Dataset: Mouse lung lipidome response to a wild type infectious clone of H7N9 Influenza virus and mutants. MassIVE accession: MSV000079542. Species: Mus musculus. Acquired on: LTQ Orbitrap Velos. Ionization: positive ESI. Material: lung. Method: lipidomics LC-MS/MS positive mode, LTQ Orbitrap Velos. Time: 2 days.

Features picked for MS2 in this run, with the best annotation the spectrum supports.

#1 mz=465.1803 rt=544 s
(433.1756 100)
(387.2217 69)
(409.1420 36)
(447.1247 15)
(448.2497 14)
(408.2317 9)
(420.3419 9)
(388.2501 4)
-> No annotation.

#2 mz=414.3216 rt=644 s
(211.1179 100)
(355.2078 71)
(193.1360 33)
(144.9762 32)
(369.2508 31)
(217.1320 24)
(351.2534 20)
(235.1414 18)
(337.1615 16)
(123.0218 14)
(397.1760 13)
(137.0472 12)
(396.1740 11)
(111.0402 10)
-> No annotation.

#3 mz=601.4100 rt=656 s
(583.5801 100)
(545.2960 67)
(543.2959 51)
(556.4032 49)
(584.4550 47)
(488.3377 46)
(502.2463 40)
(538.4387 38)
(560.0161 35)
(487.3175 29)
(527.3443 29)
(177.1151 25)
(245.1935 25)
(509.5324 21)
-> Not annotated.

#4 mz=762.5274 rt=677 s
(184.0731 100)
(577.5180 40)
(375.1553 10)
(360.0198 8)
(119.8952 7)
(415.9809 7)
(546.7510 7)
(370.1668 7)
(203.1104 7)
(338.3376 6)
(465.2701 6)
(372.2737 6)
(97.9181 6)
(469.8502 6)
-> [M+H]+ of PS 34:1, C40H76NO10P (rule-based lipid annotation). Only the total of carbons and double bonds is known.
Assigned peaks: 370.1668 C21H24NO5+ | 372.2737 C20H38NO5+ | 577.5180 C37H69O4+

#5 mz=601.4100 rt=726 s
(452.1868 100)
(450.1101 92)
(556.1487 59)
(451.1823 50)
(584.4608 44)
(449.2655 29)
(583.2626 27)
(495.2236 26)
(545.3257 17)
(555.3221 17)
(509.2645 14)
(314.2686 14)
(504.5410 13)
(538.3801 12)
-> No annotation.

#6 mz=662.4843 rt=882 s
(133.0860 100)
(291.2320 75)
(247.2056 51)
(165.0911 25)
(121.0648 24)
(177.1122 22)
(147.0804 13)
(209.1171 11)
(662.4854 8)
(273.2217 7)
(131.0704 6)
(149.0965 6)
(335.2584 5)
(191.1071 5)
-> Likely formula C35H64O10 ([M+NH4]+, ion C35H68NO10+).
Assigned peaks: 121.0648 C8H9O+ | 131.0704 C6H11O3+ | 147.0804 C10H11O+ | 149.0965 C10H13O+ | 165.0911 C10H13O2+ | 191.1071 C12H15O2+ | 209.1171 C12H17O3+ | 247.2056 C17H27O+ | 273.2217 C19H29O+ | 291.2320 C19H31O2+ | 335.2584 C21H35O3+ | 662.4854 C35H68NO10+ (precursor)
Structure candidates for C35H64O10 [M+NH4]+, most likely first: CCCCCCCCCc1ccc(OCCOCCOCCOCCOCCOCCOCCOCCOCCOCC)cc1 0.18 | CCCCCCCCCCCc1ccc(OCCOCCOCCOCCOCCOCCOCCOCCOCCO)cc1 (in silico) 0.04 | none of these 0.78

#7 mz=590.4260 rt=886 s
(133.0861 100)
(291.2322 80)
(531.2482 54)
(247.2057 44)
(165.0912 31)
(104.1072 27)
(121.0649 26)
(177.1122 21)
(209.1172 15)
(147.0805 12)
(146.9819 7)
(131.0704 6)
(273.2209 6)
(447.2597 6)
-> The ion is C31H60NO9+. Likely class: Phenol ethers.
Assigned peaks: 121.0649 C8H9O+ | 131.0704 C6H11O3+ | 147.0805 C10H11O+ | 165.0912 C10H13O2+ | 209.1172 C12H17O3+ | 247.2057 C17H27O+ | 273.2209 C19H29O+ | 291.2322 C19H31O2+ | 447.2597 C22H39O9+

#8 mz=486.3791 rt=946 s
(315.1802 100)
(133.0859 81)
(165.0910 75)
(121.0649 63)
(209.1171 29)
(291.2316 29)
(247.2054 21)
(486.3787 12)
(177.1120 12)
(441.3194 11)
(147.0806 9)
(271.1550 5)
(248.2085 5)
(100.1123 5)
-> Likely formula C27H48O6 ([M+NH4]+, ion C27H52NO6+).
Assigned peaks: 121.0649 C8H9O+ | 147.0806 C10H11O+ | 165.0910 C10H13O2+ | 209.1171 C12H17O3+ | 247.2054 C17H27O+ | 271.1550 C14H23O5+ | 315.1802 C16H27O6+ | 486.3787 C27H52NO6+ (precursor)

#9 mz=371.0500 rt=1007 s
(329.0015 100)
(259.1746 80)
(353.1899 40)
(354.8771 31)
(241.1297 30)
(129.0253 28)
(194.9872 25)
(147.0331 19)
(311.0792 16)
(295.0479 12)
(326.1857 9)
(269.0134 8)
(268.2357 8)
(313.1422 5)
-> Unknown.

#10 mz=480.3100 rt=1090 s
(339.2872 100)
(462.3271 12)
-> LPE 18:1, C23H46NO7P, [M+H]+; lysophosphatidylethanolamine by its class-specific fragments. The chain is known only by its carbons and double bonds.

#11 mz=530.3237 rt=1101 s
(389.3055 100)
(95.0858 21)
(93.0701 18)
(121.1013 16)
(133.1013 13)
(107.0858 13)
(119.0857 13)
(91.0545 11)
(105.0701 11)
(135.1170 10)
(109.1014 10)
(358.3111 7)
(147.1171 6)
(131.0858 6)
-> Level 3: LPE 22:4 | C27H48NO7P | [M+H]+. The chain is known only by its carbons and double bonds.
Assigned peaks: 91.0545 C7H7+ | 93.0701 C7H9+ | 95.0858 C7H11+ | 105.0701 C8H9+ | 107.0858 C8H11+ | 109.1014 C8H13+ | 119.0857 C9H11+ | 121.1013 C9H13+ | 131.0858 C10H11+ | 133.1013 C10H13+ | 135.1170 C10H15+ | 147.1171 C11H15+ | 358.3111 C24H40NO+ | 389.3055 C25H41O3+

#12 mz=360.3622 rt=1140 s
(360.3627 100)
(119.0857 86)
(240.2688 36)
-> The ion is C25H46N+. Likely class: Benzene and substituted derivatives.
Assigned peaks: 119.0857 C9H11+ | 240.2688 C16H34N+ | 360.3627 C25H46N+ (precursor)

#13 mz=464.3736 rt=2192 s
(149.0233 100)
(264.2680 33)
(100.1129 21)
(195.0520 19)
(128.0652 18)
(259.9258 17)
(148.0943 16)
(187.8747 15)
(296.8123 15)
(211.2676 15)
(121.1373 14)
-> The ion is C28H50NO4+.
Assigned peaks: 149.0233 C8H5O3+ | 264.2680 C18H34N+

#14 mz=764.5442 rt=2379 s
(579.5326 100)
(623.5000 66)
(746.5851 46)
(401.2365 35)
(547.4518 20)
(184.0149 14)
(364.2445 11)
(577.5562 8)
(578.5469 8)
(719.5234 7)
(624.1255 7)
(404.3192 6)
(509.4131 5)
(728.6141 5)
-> PS 34:0, C40H78NO10P, [M+H]+; phosphatidylserine by its class-specific fragments. Sum composition; the individual chains are not resolved.
Assigned peaks: 509.4131 C31H58O3P+ | 547.4518 C31H64O5P+ | 577.5562 C38H73O3+ | 623.5000 C34H72O7P+ | 719.5234 C39H76O9P+

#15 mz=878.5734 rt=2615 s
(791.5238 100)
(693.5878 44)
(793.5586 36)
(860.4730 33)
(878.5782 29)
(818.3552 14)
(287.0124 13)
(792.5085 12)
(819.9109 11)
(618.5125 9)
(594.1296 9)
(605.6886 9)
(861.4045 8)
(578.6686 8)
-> No confident match or formula.

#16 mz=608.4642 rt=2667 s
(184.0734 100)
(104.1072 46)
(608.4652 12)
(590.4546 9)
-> Fragments are those of a lysophosphatidylcholine. Mass fits LPC 24:0, C32H66NO7P, as [M+H]+. Branching and the place of the chain on the backbone are not determined.
Assigned peaks: 104.1072 C5H14NO+ | 184.0734 C5H15NO4P+ | 590.4546 C32H65NO6P+ | 608.4652 C32H67NO7P+ (precursor)

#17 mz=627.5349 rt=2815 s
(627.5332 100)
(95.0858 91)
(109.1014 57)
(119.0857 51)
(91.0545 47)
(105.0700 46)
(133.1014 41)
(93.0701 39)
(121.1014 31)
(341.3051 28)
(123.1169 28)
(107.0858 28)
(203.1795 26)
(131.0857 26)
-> Likely formula C41H72O5 ([M+H-H2O]+, ion C41H71O4+).
Assigned peaks: 91.0545 C7H7+ | 93.0701 C7H9+ | 95.0858 C7H11+ | 105.0700 C8H9+ | 107.0858 C8H11+ | 109.1014 C8H13+ | 119.0857 C9H11+ | 121.1014 C9H13+ | 123.1169 C9H15+ | 131.0857 C10H11+ | 133.1014 C10H13+ | 203.1795 C15H23+ | 341.3051 C21H41O3+ | 627.5332 C41H71O4+ (precursor)

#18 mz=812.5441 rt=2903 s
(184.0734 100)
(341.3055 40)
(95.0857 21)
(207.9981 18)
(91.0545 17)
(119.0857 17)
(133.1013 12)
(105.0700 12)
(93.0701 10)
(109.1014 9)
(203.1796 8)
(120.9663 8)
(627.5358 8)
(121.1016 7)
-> Likely formula C44H78NO10P ([M+H]+, ion C44H79NO10P+).
Assigned peaks: 91.0545 C7H7+ | 93.0701 C7H9+ | 95.0857 C7H11+ | 105.0700 C8H9+ | 109.1014 C8H13+ | 119.0857 C9H11+ | 121.1016 C9H13+ | 133.1013 C10H13+ | 184.0734 C5H15NO4P+ | 203.1796 C15H23+ | 341.3055 C21H41O3+ | 627.5358 C41H71O4+

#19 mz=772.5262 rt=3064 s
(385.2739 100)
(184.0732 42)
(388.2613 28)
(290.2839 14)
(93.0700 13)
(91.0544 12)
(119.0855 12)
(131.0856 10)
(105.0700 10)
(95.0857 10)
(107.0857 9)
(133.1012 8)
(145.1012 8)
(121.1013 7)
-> Likely formula C45H74NO7P ([M+H]+, ion C45H75NO7P+).
Assigned peaks: 91.0544 C7H7+ | 93.0700 C7H9+ | 95.0857 C7H11+ | 105.0700 C8H9+ | 107.0857 C8H11+ | 119.0855 C9H11+ | 121.1013 C9H13+ | 131.0856 C10H11+ | 133.1012 C10H13+ | 145.1012 C11H13+ | 184.0732 C5H15NO4P+ | 290.2839 C20H36N+ | 385.2739 C25H37O3+ | 388.2613 C20H39NO4P+

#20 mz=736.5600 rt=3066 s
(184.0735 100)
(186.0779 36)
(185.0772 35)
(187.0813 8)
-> Not annotated.

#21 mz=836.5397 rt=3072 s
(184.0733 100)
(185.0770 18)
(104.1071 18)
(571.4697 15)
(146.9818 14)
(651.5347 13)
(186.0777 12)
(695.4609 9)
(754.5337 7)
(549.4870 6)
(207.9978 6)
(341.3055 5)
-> Likely formula C46H78NO10P ([M+H]+, ion C46H79NO10P+).
Assigned peaks: 104.1071 C5H14NO+ | 184.0733 C5H15NO4P+ | 341.3055 C21H41O3+ | 549.4870 C35H65O4+

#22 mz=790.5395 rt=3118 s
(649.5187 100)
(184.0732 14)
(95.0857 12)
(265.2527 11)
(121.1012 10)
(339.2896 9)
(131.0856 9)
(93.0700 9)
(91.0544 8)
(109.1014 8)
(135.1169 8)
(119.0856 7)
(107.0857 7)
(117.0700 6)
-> The ion is C45H77NO8P+.
Assigned peaks: 91.0544 C7H7+ | 93.0700 C7H9+ | 95.0857 C7H11+ | 107.0857 C8H11+ | 109.1014 C8H13+ | 117.0700 C9H9+ | 119.0856 C9H11+ | 121.1012 C9H13+ | 131.0856 C10H11+ | 135.1169 C10H15+ | 184.0732 C5H15NO4P+ | 265.2527 C18H33O+ | 339.2896 C21H39O3+ | 649.5187 C43H69O4+

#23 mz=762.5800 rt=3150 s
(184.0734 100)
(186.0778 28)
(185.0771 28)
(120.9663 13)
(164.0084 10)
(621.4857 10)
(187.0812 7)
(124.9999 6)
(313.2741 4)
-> Unknown.

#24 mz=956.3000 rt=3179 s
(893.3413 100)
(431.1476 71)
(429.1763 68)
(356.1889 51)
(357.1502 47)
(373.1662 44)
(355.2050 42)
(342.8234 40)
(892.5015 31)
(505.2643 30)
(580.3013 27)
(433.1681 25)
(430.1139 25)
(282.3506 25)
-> Not annotated.

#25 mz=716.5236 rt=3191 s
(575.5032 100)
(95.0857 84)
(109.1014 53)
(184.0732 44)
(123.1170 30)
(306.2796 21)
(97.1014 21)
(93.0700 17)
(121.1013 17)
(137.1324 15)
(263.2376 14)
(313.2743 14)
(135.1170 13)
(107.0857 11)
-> The ion is C39H75NO8P+.
Assigned peaks: 93.0700 C7H9+ | 95.0857 C7H11+ | 97.1014 C7H13+ | 107.0857 C8H11+ | 109.1014 C8H13+ | 121.1013 C9H13+ | 123.1170 C9H15+ | 135.1170 C10H15+ | 137.1324 C10H17+ | 184.0732 C5H15NO4P+ | 263.2376 C18H31O+ | 306.2796 C20H36NO+ | 313.2743 C19H37O3+ | 575.5032 C37H67O4+

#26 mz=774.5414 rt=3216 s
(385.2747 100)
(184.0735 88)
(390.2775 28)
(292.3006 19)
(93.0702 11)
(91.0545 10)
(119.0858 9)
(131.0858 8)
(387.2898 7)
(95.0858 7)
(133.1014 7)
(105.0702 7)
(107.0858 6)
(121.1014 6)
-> The ion is C45H77NO7P+. Likely class: Glycerophospholipids.
Assigned peaks: 91.0545 C7H7+ | 93.0702 C7H9+ | 95.0858 C7H11+ | 105.0702 C8H9+ | 107.0858 C8H11+ | 119.0858 C9H11+ | 121.1014 C9H13+ | 131.0858 C10H11+ | 133.1014 C10H13+ | 184.0735 C5H15NO4P+ | 292.3006 C20H38N+ | 385.2747 C25H37O3+ | 387.2898 C25H39O3+ | 390.2775 C20H41NO4P+

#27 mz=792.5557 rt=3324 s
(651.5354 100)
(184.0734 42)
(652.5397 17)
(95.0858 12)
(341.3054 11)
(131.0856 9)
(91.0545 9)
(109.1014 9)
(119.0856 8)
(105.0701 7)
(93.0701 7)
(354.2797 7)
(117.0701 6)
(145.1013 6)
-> The ion is C45H79NO8P+.
Assigned peaks: 91.0545 C7H7+ | 93.0701 C7H9+ | 95.0858 C7H11+ | 105.0701 C8H9+ | 109.1014 C8H13+ | 117.0701 C9H9+ | 119.0856 C9H11+ | 131.0856 C10H11+ | 145.1013 C11H13+ | 184.0734 C5H15NO4P+ | 341.3054 C21H41O3+ | 354.2797 C24H36NO+ | 651.5354 C43H71O4+

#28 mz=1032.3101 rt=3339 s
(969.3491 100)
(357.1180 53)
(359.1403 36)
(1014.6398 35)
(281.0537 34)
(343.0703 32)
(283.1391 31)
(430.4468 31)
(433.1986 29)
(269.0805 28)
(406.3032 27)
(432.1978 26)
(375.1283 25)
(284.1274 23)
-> Unknown.

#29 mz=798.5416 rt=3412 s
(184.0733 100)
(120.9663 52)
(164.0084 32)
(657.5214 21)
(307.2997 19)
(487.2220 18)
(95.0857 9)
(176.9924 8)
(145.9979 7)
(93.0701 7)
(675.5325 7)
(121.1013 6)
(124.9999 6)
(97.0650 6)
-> The ion is C45H78NNaO7P+.
Assigned peaks: 93.0701 C7H9+ | 95.0857 C7H11+ | 97.0650 C6H9O+ | 121.1013 C9H13+ | 145.9979 C2H6NNaO3P+ | 164.0084 C2H8NNaO4P+ | 176.9924 C3H7NaO5P+ | 307.2997 C21H39O+ | 487.2220 C25H37NaO6P+ | 657.5214 C43H70NaO3+

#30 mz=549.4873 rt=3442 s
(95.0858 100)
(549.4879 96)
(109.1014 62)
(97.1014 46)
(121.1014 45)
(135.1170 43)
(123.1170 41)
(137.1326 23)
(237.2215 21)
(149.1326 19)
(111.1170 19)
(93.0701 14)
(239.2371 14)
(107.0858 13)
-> The ion is C35H65O4+.
Assigned peaks: 93.0701 C7H9+ | 95.0858 C7H11+ | 97.1014 C7H13+ | 107.0858 C8H11+ | 109.1014 C8H13+ | 111.1170 C8H15+ | 121.1014 C9H13+ | 123.1170 C9H15+ | 135.1170 C10H15+ | 137.1326 C10H17+ | 149.1326 C11H17+ | 237.2215 C16H29O+ | 239.2371 C16H31O+ | 549.4879 C35H65O4+ (precursor)

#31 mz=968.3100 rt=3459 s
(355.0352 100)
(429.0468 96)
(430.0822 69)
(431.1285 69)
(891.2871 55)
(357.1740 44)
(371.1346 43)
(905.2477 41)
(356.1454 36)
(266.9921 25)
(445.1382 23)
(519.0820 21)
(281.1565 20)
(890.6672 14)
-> No annotation.

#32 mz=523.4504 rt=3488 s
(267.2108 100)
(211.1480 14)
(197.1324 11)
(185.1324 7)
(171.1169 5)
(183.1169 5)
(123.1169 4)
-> The ion is C36H59O2+.
Assigned peaks: 123.1169 C9H15+ | 171.1169 C13H15+ | 183.1169 C14H15+ | 185.1324 C14H17+ | 197.1324 C15H17+ | 211.1480 C16H19+ | 267.2108 C20H27+

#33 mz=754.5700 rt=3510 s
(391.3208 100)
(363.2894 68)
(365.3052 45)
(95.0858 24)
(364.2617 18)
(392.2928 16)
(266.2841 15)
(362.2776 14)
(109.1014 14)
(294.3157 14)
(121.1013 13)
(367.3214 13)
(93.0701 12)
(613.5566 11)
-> [M+H]+ of PE O-38:4, C43H80NO7P.
Assigned peaks: 93.0701 C7H9+ | 95.0858 C7H11+ | 109.1014 C8H13+ | 121.1013 C9H13+ | 266.2841 C18H36N+ | 294.3157 C20H40N+ | 363.2894 C23H39O3+ | 364.2617 C18H39NO4P+ | 365.3052 C23H41O3+ | 367.3214 C23H43O3+ | 391.3208 C25H43O3+ | 392.2928 C20H43NO4P+ | 613.5566 C41H73O3+
